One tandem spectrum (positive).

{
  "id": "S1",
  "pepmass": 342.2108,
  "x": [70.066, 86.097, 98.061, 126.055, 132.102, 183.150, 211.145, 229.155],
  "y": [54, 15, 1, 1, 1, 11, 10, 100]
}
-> No annotation. Elutes at 7.0 min.

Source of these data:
Sample origin: Bacillus amyloliquefaciens
Acquired on: Q Exactive
Preparation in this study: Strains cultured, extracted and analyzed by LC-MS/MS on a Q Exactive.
Strain: GZYCT-4
Project: Tiny Earth JGI strains Batch 1
Tags: Tiny Earth, JGI, Antibiotic Discovery
